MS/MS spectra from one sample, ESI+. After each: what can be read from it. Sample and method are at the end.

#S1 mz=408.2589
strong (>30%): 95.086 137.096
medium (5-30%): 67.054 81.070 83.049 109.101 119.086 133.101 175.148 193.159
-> Likely formula C19H34O8 ([M+NH4]+, ion C19H38NO8+). Elutes at 1.0 min.
Fragment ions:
  67.054 = C5H7+
  81.070 = C6H9+
  83.049 = C5H7O+
  95.086 = C7H11+
  109.101 = C8H13+
  119.086 = C9H11+
  133.101 = C10H13+
  137.096 = C9H13O+
  175.148 = C13H19+
  193.159 = C13H21O+

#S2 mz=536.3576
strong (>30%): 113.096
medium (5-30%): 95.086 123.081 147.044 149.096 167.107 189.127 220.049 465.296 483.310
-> Composition C30H50NO7+; not identified further. Elutes at 4.5 min.
Fragment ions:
  95.086 = C7H11+
  113.096 = C7H13O+
  123.081 = C8H11O+
  147.044 = C9H7O2+
  149.096 = C10H13O+
  167.107 = C10H15O2+
  189.127 = C13H17O+
  483.310 = C30H43O5+ (2 H2O + NH3 lost)

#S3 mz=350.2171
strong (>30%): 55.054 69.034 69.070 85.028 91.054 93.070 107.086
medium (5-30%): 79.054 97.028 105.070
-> Likely formula C16H28O7 ([M+NH4]+, ion C16H32NO7+). Elutes at 2.6 min.
Fragment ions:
  55.054 = C4H7+
  69.034 = C4H5O+
  69.070 = C5H9+
  79.054 = C6H7+
  85.028 = C4H5O2+
  91.054 = C7H7+
  93.070 = C7H9+
  97.028 = C5H5O2+
  105.070 = C8H9+
  107.086 = C8H11+

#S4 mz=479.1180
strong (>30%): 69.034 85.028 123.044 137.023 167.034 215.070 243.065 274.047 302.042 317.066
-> Putatively Rhamnetin 3-galactoside (C22H22O12, [M+H]+): COc1cc(O)c2c(=O)c(OC3OC(CO)C(O)C(O)C3O)c(-c3ccc(O)c(O)c3)oc2c1 Isomers are not excluded. Elutes at 3.5 min.
Fragment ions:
  69.034 = C4H5O+
  85.028 = C4H5O2+
  123.044 = C7H7O2+
  137.023 = C7H5O3+
  167.034 = C8H7O4+
  215.070 = C13H11O3+
  243.065 = C14H11O4+
  274.047 = C14H10O6+•
  302.042 = C15H10O7+•
  317.066 = C16H13O7+

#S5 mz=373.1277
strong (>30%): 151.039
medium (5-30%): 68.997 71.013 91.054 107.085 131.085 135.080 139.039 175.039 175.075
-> Composition C20H21O7+; not identified further. Elutes at 5.6 min.
Fragment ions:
  68.997 = C3HO2+
  71.013 = C3H3O2+
  91.054 = C7H7+
  107.085 = C8H11+
  131.085 = C10H11+
  135.080 = C9H11O+
  139.039 = C7H7O3+
  151.039 = C8H7O3+
  175.039 = C10H7O3+
  175.075 = C11H11O2+

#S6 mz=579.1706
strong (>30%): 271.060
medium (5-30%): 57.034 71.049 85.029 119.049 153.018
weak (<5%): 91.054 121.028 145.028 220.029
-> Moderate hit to Rhoifolin, CC1OC(OC2C(Oc3cc(O)c4c(=O)cc(-c5ccc(O)cc5)oc4c3)OC(CO)C(O)C2O)C(O)C(O)C1O; C27H30O14 as [M+H]+. The formula is firmer than the structure. The isomer CC1OC(Oc2ccc(-c3cc(=O)c4c(O)cc(OC5OC(CO)C(O)C(O)C5O)cc4o3)cc2)C(O)C(O)C1O fits about as well. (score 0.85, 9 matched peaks). Elutes at 2.0 min.
Fragment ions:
  71.049 = C4H7O+
  85.029 = C4H5O2+
  91.054 = C7H7+
  119.049 = C8H7O+
  121.028 = C7H5O2+
  145.028 = C9H5O2+
  153.018 = C7H5O4+
  271.060 = C15H11O5+

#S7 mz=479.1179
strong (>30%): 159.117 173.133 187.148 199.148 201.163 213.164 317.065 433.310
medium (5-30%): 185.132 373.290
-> Composition C22H23O12+; not identified further. Elutes at 4.0 min.
Fragment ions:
  159.117 = C12H15+
  173.133 = C13H17+
  185.132 = C14H17+
  187.148 = C14H19+
  199.148 = C15H19+
  317.065 = C16H13O7+

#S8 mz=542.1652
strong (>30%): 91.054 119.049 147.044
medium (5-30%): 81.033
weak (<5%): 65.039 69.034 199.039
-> Composition C27H28NO11+; not identified further. Elutes at 4.5 min.
Fragment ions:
  81.033 = C5H5O+
  91.054 = C7H7+
  119.049 = C8H7O+
  147.044 = C9H7O2+

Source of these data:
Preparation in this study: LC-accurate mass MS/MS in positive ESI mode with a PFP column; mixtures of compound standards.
Method: positive ESI, PFP column
Run type: standard
Material: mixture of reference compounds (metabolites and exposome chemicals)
Data set: 2022 CASMI Contest - Raw Data
